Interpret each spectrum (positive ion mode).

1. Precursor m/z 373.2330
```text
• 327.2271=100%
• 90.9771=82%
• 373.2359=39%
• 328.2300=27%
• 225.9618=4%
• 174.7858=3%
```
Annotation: Unknown. tR 7.7 min.

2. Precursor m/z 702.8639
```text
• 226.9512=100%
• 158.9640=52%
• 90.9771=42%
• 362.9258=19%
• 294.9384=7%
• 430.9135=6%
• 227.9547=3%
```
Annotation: No annotation. tR 7.8 min.

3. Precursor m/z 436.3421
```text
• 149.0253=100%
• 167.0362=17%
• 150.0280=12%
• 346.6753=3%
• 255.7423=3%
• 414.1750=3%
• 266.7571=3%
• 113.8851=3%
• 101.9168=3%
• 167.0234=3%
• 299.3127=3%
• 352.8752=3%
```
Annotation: Not annotated. tR 8.5 min.

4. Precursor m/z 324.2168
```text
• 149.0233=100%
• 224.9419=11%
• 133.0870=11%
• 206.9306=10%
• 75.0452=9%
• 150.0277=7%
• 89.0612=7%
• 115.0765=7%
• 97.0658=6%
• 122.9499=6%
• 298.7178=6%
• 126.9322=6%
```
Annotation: Composition C18H30NO4+; not identified further. Class: Benzene and substituted derivatives. tR 9.0 min.
Assigned peaks: 97.0658 C6H9O+; 149.0233 C8H5O3+

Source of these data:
Source given for the study: environmental samples
Acquired on: Q Exactive
Preparation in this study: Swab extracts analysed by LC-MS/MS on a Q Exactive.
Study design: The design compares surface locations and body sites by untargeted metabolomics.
Area: Driver
Material: car surface swab
Project: MS Human habitat Group 3
